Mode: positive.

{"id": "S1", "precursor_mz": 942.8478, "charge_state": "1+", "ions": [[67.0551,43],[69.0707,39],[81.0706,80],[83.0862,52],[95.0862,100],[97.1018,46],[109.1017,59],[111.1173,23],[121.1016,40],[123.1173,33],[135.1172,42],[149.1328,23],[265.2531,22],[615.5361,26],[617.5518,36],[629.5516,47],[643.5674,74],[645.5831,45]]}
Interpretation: Lipid: TG 57:4 (C60H108O6, [M+NH4]+). Retention 1314 s. Energy setting: 27.5.
Peak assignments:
- 645.5831 = C42H77O4+
- 643.5674 = C42H75O4+
- 617.5518 = C40H73O4+
- 615.5361 = C40H71O4+
- 265.2531 = C18H33O+
- 111.1173 = C8H15+
- 109.1017 = C8H13+
- 97.1018 = C7H13+
- 95.0862 = C7H11+
- 83.0862 = C6H11+
- 81.0706 = C6H9+
- 69.0707 = C5H9+
- 67.0551 = C5H7+

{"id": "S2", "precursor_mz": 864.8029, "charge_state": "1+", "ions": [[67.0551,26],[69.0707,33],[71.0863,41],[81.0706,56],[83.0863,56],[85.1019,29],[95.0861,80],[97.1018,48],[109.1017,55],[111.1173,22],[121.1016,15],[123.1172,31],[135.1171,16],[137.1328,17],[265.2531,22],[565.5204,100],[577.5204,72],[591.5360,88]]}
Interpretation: [M+NH4]+ of TG 51:1, C54H102O6 (rule-based lipid annotation). Retention 1314 s. Energy setting: 27.5.
Peak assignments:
- 591.5360 = C38H71O4+
- 577.5204 = C37H69O4+
- 565.5204 = C36H69O4+
- 265.2531 = C18H33O+
- 111.1173 = C8H15+
- 109.1017 = C8H13+
- 97.1018 = C7H13+
- 95.0861 = C7H11+
- 85.1019 = C6H13+
- 83.0863 = C6H11+
- 81.0706 = C6H9+
- 71.0863 = C5H11+
- 69.0707 = C5H9+
- 67.0551 = C5H7+

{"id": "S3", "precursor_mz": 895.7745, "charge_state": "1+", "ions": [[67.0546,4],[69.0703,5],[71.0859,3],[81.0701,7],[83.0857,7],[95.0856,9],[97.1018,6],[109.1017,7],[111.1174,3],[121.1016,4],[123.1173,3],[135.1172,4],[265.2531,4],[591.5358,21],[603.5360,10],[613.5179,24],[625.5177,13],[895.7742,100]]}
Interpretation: Likely formula C56H104O6 ([M+Na]+, ion C56H104NaO6+). Likely class: Glycerolipids. Retention 1315 s. Energy setting: 27.5.
Peak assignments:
- 895.7742 = C56H104NaO6+ precursor
- 613.5179 = C38H70NaO4+
- 591.5358 = C36H72NaO4+
- 265.2531 = C18H33O+
- 111.1174 = C8H15+
- 109.1017 = C8H13+
- 97.1018 = C7H13+
- 95.0856 = C7H11+
- 83.0857 = C6H11+
- 81.0701 = C6H9+
- 71.0859 = C5H11+
- 69.0703 = C5H9+
- 67.0546 = C5H7+

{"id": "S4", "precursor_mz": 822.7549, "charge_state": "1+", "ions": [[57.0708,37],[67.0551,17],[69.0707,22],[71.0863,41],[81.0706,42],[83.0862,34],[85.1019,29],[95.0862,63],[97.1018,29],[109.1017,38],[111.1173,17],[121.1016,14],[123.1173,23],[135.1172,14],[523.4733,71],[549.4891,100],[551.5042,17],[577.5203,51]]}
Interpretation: triacylglycerol; TG 48:1; C51H96O6; [M+NH4]+. Retention 1315 s. Energy setting: 27.5.
Peak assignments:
- 577.5203 = C37H69O4+
- 549.4891 = C35H65O4+
- 523.4733 = C33H63O4+
- 111.1173 = C8H15+
- 109.1017 = C8H13+
- 97.1018 = C7H13+
- 95.0862 = C7H11+
- 85.1019 = C6H13+
- 83.0862 = C6H11+
- 81.0706 = C6H9+
- 71.0863 = C5H11+
- 69.0707 = C5H9+
- 67.0551 = C5H7+
- 57.0708 = C4H9+

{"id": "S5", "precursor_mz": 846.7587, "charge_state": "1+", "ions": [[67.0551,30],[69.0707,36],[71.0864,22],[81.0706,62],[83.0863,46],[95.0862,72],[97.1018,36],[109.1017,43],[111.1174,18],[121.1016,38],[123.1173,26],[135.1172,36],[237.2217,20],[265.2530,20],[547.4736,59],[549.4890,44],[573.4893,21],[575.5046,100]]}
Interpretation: Likely formula C53H96O6 ([M+NH4]+, ion C53H100NO6+). Likely class: Glycerolipids. Retention 1316 s. Energy setting: 27.5.
Peak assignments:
- 575.5046 = C37H67O4+
- 573.4893 = C37H65O4+
- 549.4890 = C35H65O4+
- 547.4736 = C35H63O4+
- 237.2217 = C16H29O+
- 111.1174 = C8H15+
- 109.1017 = C8H13+
- 97.1018 = C7H13+
- 95.0862 = C7H11+
- 83.0863 = C6H11+
- 81.0706 = C6H9+
- 71.0864 = C5H11+
- 69.0707 = C5H9+
- 67.0551 = C5H7+

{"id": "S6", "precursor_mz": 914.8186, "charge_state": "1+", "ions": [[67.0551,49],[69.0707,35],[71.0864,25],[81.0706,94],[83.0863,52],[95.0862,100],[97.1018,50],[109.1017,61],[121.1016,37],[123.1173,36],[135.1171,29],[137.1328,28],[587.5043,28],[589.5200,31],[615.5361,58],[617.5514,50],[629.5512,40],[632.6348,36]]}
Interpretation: Lipid: TG 55:4 (C58H104O6, [M+NH4]+). Retention 1316 s. Energy setting: 27.5.
Peak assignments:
- 615.5361 = C40H71O4+
- 109.1017 = C8H13+
- 97.1018 = C7H13+
- 95.0862 = C7H11+
- 83.0863 = C6H11+
- 81.0706 = C6H9+
- 71.0864 = C5H11+
- 69.0707 = C5H9+
- 67.0551 = C5H7+

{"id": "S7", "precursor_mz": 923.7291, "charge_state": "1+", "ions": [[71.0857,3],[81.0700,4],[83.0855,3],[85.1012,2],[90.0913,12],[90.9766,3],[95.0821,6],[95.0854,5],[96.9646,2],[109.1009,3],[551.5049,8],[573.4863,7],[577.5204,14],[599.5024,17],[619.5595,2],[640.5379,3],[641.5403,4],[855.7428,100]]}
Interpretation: Not annotated. Retention 1316 s. Energy setting: 27.5.

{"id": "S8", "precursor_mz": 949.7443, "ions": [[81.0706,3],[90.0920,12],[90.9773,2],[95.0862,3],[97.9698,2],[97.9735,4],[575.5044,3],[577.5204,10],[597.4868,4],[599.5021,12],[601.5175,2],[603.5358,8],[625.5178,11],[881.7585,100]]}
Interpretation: Not annotated. Retention 1316 s. Energy setting: 27.5.

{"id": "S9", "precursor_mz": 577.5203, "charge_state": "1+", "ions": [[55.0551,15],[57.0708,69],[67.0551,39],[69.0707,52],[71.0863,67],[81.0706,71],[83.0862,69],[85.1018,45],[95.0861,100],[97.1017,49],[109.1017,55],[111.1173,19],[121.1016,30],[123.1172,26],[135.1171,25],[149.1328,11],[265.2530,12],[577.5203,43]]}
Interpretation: Ion formula C37H69O4+; adduct and structure open. Likely class: Glycerolipids. Retention 1317 s. Energy setting: 27.5.
Peak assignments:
- 577.5203 = C37H69O4+ precursor
- 111.1173 = C8H15+
- 109.1017 = C8H13+
- 97.1017 = C7H13+
- 95.0861 = C7H11+
- 85.1018 = C6H13+
- 83.0862 = C6H11+
- 81.0706 = C6H9+
- 71.0863 = C5H11+
- 69.0707 = C5H9+
- 67.0551 = C5H7+
- 57.0708 = C4H9+
- 55.0551 = C4H7+

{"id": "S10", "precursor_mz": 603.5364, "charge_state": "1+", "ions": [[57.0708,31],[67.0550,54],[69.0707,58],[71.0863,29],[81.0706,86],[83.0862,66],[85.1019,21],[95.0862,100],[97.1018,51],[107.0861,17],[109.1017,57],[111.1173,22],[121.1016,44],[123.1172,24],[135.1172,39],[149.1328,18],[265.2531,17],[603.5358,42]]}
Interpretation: Ion formula C39H71O4+; adduct and structure open. Likely class: Glycerolipids. Retention 1317 s. Energy setting: 27.5.
Peak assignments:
- 603.5358 = C39H71O4+ precursor
- 265.2531 = C18H33O+
- 111.1173 = C8H15+
- 109.1017 = C8H13+
- 107.0861 = C8H11+
- 97.1018 = C7H13+
- 95.0862 = C7H11+
- 85.1019 = C6H13+
- 83.0862 = C6H11+
- 81.0706 = C6H9+
- 71.0863 = C5H11+
- 69.0707 = C5H9+
- 67.0550 = C5H7+
- 57.0708 = C4H9+

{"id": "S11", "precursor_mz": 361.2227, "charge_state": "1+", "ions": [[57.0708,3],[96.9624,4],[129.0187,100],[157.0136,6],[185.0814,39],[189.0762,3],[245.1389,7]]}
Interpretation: Putatively Tributyl citrate (C18H32O7, [M+H]+): C(CCC)OC(=O)CC(O)(CC(=O)OCCCC)C(=O)OCCCC. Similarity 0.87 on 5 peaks. Retention 1319 s. Energy setting: 27.5.
Peak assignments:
- 185.0814 = C9H13O4+
- 157.0136 = C6H5O5+
- 129.0187 = C5H5O4+
- 57.0708 = C4H9+

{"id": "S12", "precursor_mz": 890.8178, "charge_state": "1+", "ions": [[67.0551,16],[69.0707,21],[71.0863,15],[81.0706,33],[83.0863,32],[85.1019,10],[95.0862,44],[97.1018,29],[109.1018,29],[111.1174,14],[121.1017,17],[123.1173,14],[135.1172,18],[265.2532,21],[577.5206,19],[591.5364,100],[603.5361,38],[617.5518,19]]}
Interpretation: triacylglycerol; TG 53:2; C56H104O6; [M+NH4]+. Sum composition; the individual chains are not resolved. Retention 1320 s. Energy setting: 27.5.
Peak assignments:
- 617.5518 = C40H73O4+
- 603.5361 = C39H71O4+
- 591.5364 = C38H71O4+
- 577.5206 = C37H69O4+
- 265.2532 = C18H33O+
- 111.1174 = C8H15+
- 109.1018 = C8H13+
- 97.1018 = C7H13+
- 95.0862 = C7H11+
- 85.1019 = C6H13+
- 83.0863 = C6H11+
- 81.0706 = C6H9+
- 71.0863 = C5H11+
- 69.0707 = C5H9+
- 67.0551 = C5H7+

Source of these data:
Species: Homo sapiens
Mass spectrometer: Thermo Q Exactive Orbitrap
Extract: hexane phase (neutral lipids)
Material: adipose tissue
Clinical group: healthy
This injection: sample source: Gluteal WAT; extraction phase: HEX; chromatography: Reversed phase; Thermo Accucore C18 (150 x 2.1mm,2.6um)
Study: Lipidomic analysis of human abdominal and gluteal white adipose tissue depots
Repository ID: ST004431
